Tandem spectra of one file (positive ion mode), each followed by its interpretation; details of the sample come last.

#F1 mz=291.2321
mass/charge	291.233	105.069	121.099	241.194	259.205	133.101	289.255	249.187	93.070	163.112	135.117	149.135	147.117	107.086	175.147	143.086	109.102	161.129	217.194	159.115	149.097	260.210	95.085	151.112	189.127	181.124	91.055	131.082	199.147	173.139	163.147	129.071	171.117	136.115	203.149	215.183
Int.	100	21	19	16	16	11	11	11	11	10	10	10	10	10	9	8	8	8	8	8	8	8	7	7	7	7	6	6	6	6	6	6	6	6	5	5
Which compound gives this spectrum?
Fragments: 259.205 C18H27O+, 241.194 C18H25+, 133.101 C10H13+, 105.069 C8H9+. The ion is C19H31O2+. Observed at 9.4 min.

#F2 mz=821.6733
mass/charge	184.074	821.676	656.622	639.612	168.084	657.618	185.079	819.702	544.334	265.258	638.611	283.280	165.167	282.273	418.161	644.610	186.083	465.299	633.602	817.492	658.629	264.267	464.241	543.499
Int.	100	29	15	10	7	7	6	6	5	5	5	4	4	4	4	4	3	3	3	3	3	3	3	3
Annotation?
The ion is C45H94N2O8P+. Likely class: Glycerophospholipids. Observed at 9.8 min.

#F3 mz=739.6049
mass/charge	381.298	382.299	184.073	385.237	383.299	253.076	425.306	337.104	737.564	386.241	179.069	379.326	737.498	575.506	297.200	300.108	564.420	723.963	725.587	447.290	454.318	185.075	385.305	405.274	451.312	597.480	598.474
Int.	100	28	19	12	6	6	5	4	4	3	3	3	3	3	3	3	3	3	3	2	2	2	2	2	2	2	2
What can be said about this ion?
The ion is C42H84NaO8+. Observed at 9.9 min.

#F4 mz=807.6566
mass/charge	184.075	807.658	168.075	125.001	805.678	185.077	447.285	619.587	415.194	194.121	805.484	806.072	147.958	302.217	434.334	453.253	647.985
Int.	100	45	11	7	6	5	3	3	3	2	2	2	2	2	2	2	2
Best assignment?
The ion is C44H92N2O8P+. Likely class: Glycerophospholipids. Observed at 10.1 min.

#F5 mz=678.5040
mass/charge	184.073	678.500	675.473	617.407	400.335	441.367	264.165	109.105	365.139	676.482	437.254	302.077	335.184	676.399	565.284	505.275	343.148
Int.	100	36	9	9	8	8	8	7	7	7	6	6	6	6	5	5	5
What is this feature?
Assigned ions: 335.184 C19H27O5+, 184.073 C5H15NO4P+. Level 3: PC 28:0 | C36H72NO8P | [M+H]+. Observed at 10.1 min.

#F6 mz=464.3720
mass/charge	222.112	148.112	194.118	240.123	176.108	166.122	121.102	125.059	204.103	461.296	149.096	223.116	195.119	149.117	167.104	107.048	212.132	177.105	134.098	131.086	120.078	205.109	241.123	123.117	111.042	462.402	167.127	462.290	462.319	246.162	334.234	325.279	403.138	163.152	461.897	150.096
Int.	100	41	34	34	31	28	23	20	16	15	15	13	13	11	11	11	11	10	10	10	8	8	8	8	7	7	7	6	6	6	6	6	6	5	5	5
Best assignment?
Peaks explained: 222.112 C12H16NO3+, 148.112 C10H14N+. The ion is C28H50NO4+. Likely class: Fatty Acyls. Observed at 10.5 min.

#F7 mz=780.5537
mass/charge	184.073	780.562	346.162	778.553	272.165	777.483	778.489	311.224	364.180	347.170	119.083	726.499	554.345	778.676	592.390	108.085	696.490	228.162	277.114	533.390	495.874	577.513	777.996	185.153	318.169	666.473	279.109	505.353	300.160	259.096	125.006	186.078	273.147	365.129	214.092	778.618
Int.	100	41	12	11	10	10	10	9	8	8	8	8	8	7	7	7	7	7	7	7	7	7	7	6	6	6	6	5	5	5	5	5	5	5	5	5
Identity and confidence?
Peaks explained: 311.224 C18H31O4+, 184.073 C5H15NO4P+. Level 3: PC 36:5 | C44H78NO8P | [M+H]+. Observed at 10.9 min.

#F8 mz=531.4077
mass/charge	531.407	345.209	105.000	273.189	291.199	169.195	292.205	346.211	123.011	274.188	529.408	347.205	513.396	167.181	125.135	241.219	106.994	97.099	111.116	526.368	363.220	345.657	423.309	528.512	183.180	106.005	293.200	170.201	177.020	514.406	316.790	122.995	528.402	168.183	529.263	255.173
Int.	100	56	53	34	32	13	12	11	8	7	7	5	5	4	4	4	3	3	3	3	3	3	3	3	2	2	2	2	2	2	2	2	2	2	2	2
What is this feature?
Assigned ions: 345.209 C18H33O4S+, 291.199 C15H31O3S+, 273.189 C15H29O2S+, 105.000 C3H5O2S+. C30H58O5S, [M+H]+: CCCCCCCCCCCCOC(=O)CCSCCC(=O)OCCCCCCC(O)CCCCC or an isomer (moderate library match). Branching and double-bond position are not determined by this spectrum. Class: Organic acids and derivatives / Carboxylic acids and derivatives. Observed at 11.5 min.

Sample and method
Source: Tunicata
MS platform: Bruker Maxis qTOF
Preparation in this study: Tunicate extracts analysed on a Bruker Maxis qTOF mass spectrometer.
Setting: South Africa marine collection
Method: Bruker Maxis qTOF
Material: tunicate extract
Data set: South African Tunicate Collection
Accession: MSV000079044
